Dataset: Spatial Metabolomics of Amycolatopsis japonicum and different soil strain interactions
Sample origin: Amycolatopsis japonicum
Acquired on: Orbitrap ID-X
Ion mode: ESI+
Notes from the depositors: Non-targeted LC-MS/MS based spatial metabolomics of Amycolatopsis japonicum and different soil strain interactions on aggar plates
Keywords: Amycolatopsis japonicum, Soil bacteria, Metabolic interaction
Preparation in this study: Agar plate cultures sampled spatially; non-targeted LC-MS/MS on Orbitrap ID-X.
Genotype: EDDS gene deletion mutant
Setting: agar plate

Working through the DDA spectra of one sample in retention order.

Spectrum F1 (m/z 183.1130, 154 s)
55.0177(10) "C3H3O+" | 56.9421(14) | 67.0541(8) "C5H7+" | 72.9369(36) | 79.0540(8) "C6H7+" | 81.0697(16) "C6H9+" | 90.9475(13) | 95.0490(18) "C6H7O+ loss of C3H8N2O" | 113.9636(66) | 122.0837(56) "C7H10N2+•" | 123.0915(100) "C7H11N2+ loss of C2H4O2" | 136.0994(10) "C8H12N2+•" | 137.0595(14) "C8H9O2+ loss of CH6N2" | 165.1022(44) "C9H13N2O+ loss of H2O"
Likely formula C9H14N2O2 ([M+H]+, ion C9H15N2O2+). Class: Diazines. Estimated probability 0.93.

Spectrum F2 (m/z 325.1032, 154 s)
70.0650(5) "C4H8N+" | 85.0282(6) "C4H5O2+" | 149.0709(5) "C8H9N2O+" | 187.0863(8) "C11H11N2O+" | 195.0761(21) "C9H11N2O3+" | 215.0816(7) "C12H11N2O2+" | 233.0921(100) "C12H13N2O3+ loss of C2H4O4" | 261.0869(78) "C13H13N2O4+ loss of CH2O2 + H2O" | 279.0973(5) "C13H15N2O5+ loss of CH2O2" | 307.0926(12) "C14H15N2O6+ loss of H2O" | 325.1023(5) "C14H17N2O7+ precursor"
Likely formula C14H16N2O7 ([M+H]+, ion C14H17N2O7+). Class: Carboxylic acids and derivatives. Estimated probability 0.97.

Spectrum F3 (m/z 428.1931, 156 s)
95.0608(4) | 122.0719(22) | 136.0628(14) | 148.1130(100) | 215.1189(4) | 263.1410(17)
Unknown.

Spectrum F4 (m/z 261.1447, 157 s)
56.0494(7) "C3H6N+" | 84.0442(52) "C4H6NO+" | 85.0475(14) | 86.0490(8) | 86.0962(100) "C5H12N+" | 87.0996(27) | 88.1029(7) | 104.0529(4) | 131.0530(4) | 132.0546(7) | 132.1018(12) "C6H14NO2+" | 134.1065(9) | 217.0978(21)
Composition C11H21N2O5+; not identified further. Possibly formed in the source. Estimated probability 1.00.

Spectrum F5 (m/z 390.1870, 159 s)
69.0697(6) "C5H9+" | 84.0442(86) "C4H6NO+" | 86.0962(100) "C5H12N+" | 102.0548(13) "C4H8NO2+" | 130.0498(35) "C5H8NO3+" | 132.1018(49) "C6H14NO2+" | 148.0601(10) "C5H10NO4+" | 170.1179(17) "C9H16NO2+" | 195.0763(6) "C9H11N2O3+" | 198.1126(32) "C10H16NO3+" | 241.0821(17) "C10H13N2O5+" | 259.0926(12) "C10H15N2O6+" | 326.1725(7) | 372.1764(8) "C16H26N3O7+ loss of H2O"
Likely formula C16H27N3O8 ([M+H]+, ion C16H28N3O8+). Estimated probability 0.99.

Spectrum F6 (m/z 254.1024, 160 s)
87.0439(11) "C4H7O2+" | 133.0521(24) "C8H7NO+•" | 138.0913(12) "C8H12NO+" | 159.0678(40) "C10H9NO+•" | 160.0755(15) "C10H10NO+ loss of C2H6O4" | 162.0550(100) "C9H8NO2+ loss of C3H8O3" | 172.0758(35) "C11H10NO+ loss of CH6O4" | 174.0914(10) "C11H12NO+ loss of CH4O4" | 184.0971(25) "C9H14NO3+ loss of C3H2O2" | 188.0708(27) "C11H10NO2+ loss of CH6O3" | 200.0705(11) "C12H10NO2+ loss of 3 H2O" | 218.0816(48) "C12H12NO3+ loss of 2 H2O" | 236.0923(73) "C12H14NO4+ loss of H2O" | 254.1027(21) "C12H16NO5+ precursor"
Likely formula C12H15NO5 ([M+H]+, ion C12H16NO5+). Estimated probability 0.85.

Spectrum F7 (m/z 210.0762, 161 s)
57.0333(7) "C3H5O+" | 80.0492(100) "C5H6N+" | 85.0282(39) "C4H5O2+" | 91.0539(6) "C7H7+" | 93.0697(12) "C7H9+" | 105.0571(8) | 106.0649(8) "C7H8N+" | 118.0650(75) "C8H8N+ loss of C2H4O4" | 134.0600(9) "C8H8NO+ loss of C2H4O3" | 136.0757(9) "C8H10NO+ loss of C2H2O3" | 146.0600(6) "C9H8NO+ loss of CH2O2 + H2O" | 164.0706(18) "C9H10NO2+ loss of CH2O2" | 182.0813(6) "C9H12NO3+ loss of CO"
Composition C10H12NO4+; not identified further. Estimated probability 1.00.

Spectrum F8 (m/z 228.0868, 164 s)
55.0177(16) "C3H3O+" | 55.0541(6) "C4H7+" | 70.0648(9) "C4H8N+" | 82.0649(22) "C5H8N+" | 86.0961(12) | 98.0599(9) "C5H8NO+" | 108.0440(7) "C6H6NO+" | 108.0806(15) "C7H10N+" | 122.0598(7) "C7H8NO+" | 136.0757(100) "C8H10NO+ loss of C2H4O4" | 153.9858(7) | 164.0706(49) "C9H10NO2+ loss of CH2O2 + H2O" | 182.0812(19) "C9H12NO3+ loss of CH2O2" | 210.0760(11) "C10H12NO4+ loss of H2O"
Composition C10H14NO5+; not identified further. Estimated probability 1.00.

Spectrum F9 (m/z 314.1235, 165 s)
70.0648(6) "C4H8N+" | 84.0442(100) "C4H6NO+" | 85.0282(6) "C4H5O2+" | 102.0547(37) "C4H8NO2+" | 130.0497(82) "C5H8NO3+" | 148.0604(68) "C5H10NO4+" | 167.0702(36) "C9H11O3+"
Composition C14H20NO7+; not identified further. Estimated probability 1.00.

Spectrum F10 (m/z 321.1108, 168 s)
61.0105(7) "C2H5S+" | 84.0442(32) "C4H6NO+" | 104.0526(30) "C4H10NS+" | 122.0600(9) "C7H8NO+" | 130.0498(100) "C5H8NO3+" | 133.0318(16) "C5H9O2S+" | 150.0582(19) "C5H12NO2S+" | 168.0656(13) "C8H10NO3+" | 216.0691(8) "C9H14NO3S+"
Likely formula C12H20N2O6S ([M+H]+, ion C12H21N2O6S+). Estimated probability 1.00.
Candidates for C12H20N2O6S [M+H]+, with the chance of each: CSCCC(NC(=O)CCC(NC(C)=O)C(=O)O)C(=O)O (in silico) (0.22); none of these (0.78)

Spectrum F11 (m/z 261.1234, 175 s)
68.0492(17) "C4H6N+" | 70.0649(37) "C4H8N+" | 86.0598(36) "C4H8NO+" | 86.0963(9) "C5H12N+" | 98.0598(12) "C5H8NO+" | 107.0491(16) "C7H7O+" | 114.0547(12) "C5H8NO2+" | 120.0807(100) "C8H10N+" | 136.0756(28) "C8H10NO+" | 149.0229(5) "C8H5O3+" | 170.0686(5) | 261.1246(9) "C14H17N2O3+ precursor"
Composition C14H17N2O3+; not identified further. Estimated probability 1.00.

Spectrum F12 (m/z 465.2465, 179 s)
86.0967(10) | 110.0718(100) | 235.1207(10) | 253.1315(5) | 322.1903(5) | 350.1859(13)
No confident match or formula.

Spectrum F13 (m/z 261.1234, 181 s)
68.0493(21) "C4H6N+" | 70.0649(31) "C4H8N+" | 84.0443(5) "C4H6NO+" | 86.0598(38) "C4H8NO+" | 86.0961(9) "C5H12N+" | 91.0542(5) "C7H7+" | 98.0600(8) "C5H8NO+" | 107.0490(18) "C7H7O+" | 114.0549(17) "C5H8NO2+" | 120.0807(100) "C8H10N+" | 136.0756(32) "C8H10NO+" | 261.1245(12) "C14H17N2O3+ precursor"
Composition C14H17N2O3+; not identified further. Estimated probability 1.00.

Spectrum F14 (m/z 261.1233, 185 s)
65.0384(5) "C5H5+" | 68.0492(20) "C4H6N+" | 70.0649(31) "C4H8N+" | 86.0598(28) "C4H8NO+" | 98.0599(8) "C5H8NO+" | 107.0490(19) "C7H7O+" | 114.0547(14) "C5H8NO2+" | 120.0807(100) "C8H10N+" | 136.0757(25) "C8H10NO+" | 261.1239(7) "C14H17N2O3+ precursor"
Composition C14H17N2O3+; not identified further. Estimated probability 1.00.

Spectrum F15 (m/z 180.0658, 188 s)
57.0334(4) "C3H5O+" | 68.0493(13) "C4H6N+" | 79.0541(19) "C6H7+" | 80.0493(4) "C5H6N+" | 85.0282(13) "C4H5O2+ loss of C5H5NO" | 106.0650(100) "C7H8N+ loss of C2H2O3" | 134.0601(78) "C8H8NO+ loss of CH2O2" | 134.0965(6) | 152.0705(10) "C8H10NO2+ loss of CO" | 180.0658(27) "C9H10NO3+ precursor"
Composition C9H10NO3+; not identified further. Estimated probability 1.00.
Candidates, with the chance of each: 2-pyrrol-1-ylpentanedioic acid, O=C(O)CCC(C(=O)O)n1cccc1 as [M+H-H2O]+ (0.21); 8-oxo-6,7-dihydro-5H-indolizine-5-carboxylic acid, O=C1CCC(C(=O)O)n2cccc21 as [M+H]+ (0.03); none of these (0.76)

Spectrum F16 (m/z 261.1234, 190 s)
68.0492(18) "C4H6N+" | 70.0649(42) "C4H8N+" | 86.0598(37) "C4H8NO+" | 86.0961(13) "C5H12N+" | 91.0543(6) "C7H7+" | 97.0283(7) "C5H5O2+" | 98.0598(9) "C5H8NO+" | 107.0489(19) "C7H7O+" | 114.0547(16) "C5H8NO2+" | 120.0806(100) "C8H10N+" | 136.0756(32) "C8H10NO+" | 149.0233(32) "C8H5O3+" | 155.0823(7) "C7H11N2O2+" | 261.1242(6) "C14H17N2O3+ precursor"
Composition C14H17N2O3+; not identified further. Estimated probability 1.00.

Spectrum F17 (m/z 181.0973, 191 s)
57.9345(6) | 70.0648(8) "C4H8N+" | 80.0491(8) "C5H6N+" | 109.0758(11) "C6H9N2+ loss of C3H4O2" | 116.9717(9) | 121.0758(19) "C7H9N2+ loss of C2H4O2" | 122.0837(25) "C7H10N2+•" | 135.0915(100) "C8H11N2+ loss of CH2O2" | 136.0995(20) "C8H12N2+•" | 163.0865(19) "C9H11N2O+ loss of H2O" | 181.0972(47) "C9H13N2O2+ precursor"
Composition C9H13N2O2+; not identified further. Class: Diazines. Estimated probability 1.00.

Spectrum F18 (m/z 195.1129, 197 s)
70.0648(30) "C4H8N+" | 80.0493(6) "C5H6N+" | 98.0598(11) "C5H8NO+ loss of C5H7NO" | 121.0643(11) "C8H9O+ loss of C2H6N2O" | 123.0914(8) "C7H11N2+ loss of C3H4O2" | 125.0706(8) "C6H9N2O+ loss of C4H6O" | 135.0914(24) "C8H11N2+ loss of C2H4O2" | 136.0993(55) "C8H12N2+•" | 149.1072(99) "C9H13N2+ loss of CH2O2" | 150.1150(31) "C9H14N2+•" | 151.1230(10) "C9H15N2+ loss of CO2" | 153.1023(13) "C8H13N2O+ loss of C2H2O" | 177.1022(25) "C10H13N2O+ loss of H2O" | 195.1127(100) "C10H15N2O2+ precursor"
Likely formula C10H14N2O2 ([M+H]+, ion C10H15N2O2+). Estimated probability 0.96.

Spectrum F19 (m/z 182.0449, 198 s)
53.0384(15) "C4H5+" | 65.0384(10) "C5H5+" | 80.0493(14) "C5H6N+" | 92.0493(24) "C6H6N+ loss of C2H2O4" | 94.0287(11) "C5H4NO+ loss of C3H4O3" | 108.0443(34) "C6H6NO+ loss of C2H2O3" | 112.0392(9) "C5H6NO2+ loss of C3H2O2" | 122.0238(9) "C6H4NO2+ loss of C2H4O2" | 126.0548(7) "C6H8NO2+ loss of C2O2" | 136.0756(9) | 136.0952(22) | 140.0342(100) "C6H6NO3+ loss of C2H2O" | 154.0498(46) "C7H8NO3+ loss of CO" | 182.0450(14) "C8H8NO4+ precursor"
Composition C8H8NO4+; not identified further. Estimated probability 1.00.
Candidates for C8H9NO5 [M+H-H2O]+, with the chance of each: Clavulanic acid, O=C(O)C1C(=CCO)OC2CC(=O)N21 (0.17); none of these (0.83)

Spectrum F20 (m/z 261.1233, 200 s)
68.0498(20) "C4H6N+" | 70.0654(39) "C4H8N+" | 86.0604(36) "C4H8NO+" | 86.0967(8) "C5H12N+" | 91.0545(5) "C7H7+" | 98.0606(12) "C5H8NO+" | 107.0496(17) "C7H7O+" | 114.0556(17) "C5H8NO2+" | 120.0815(100) "C8H10N+" | 136.0766(33) | 155.0824(6) | 170.0696(4) | 261.1266(7)
Likely formula C14H16N2O3 ([M+H]+, ion C14H17N2O3+). Estimated probability 0.94.
Candidates for C14H16N2O3 [M+H]+, with the chance of each: cyclo(Phe-4-Hyp), O=C1C(Cc2ccccc2)N=C(O)C2CC(O)CN12 (0.30); cyclo(tyrosyl-prolyl), O=C1NC(Cc2ccc(O)cc2)C(=O)N2CCCC12 (0.27); cyclo(-L-Phe-D-6-Hyp), O=C1C(Cc2ccccc2)N=C(O)C2(O)CCCN12 (0.09); O=C1NC(Cc2ccccc2)C(=O)N2CCC(O)C12 (0.03); none of these (0.31)
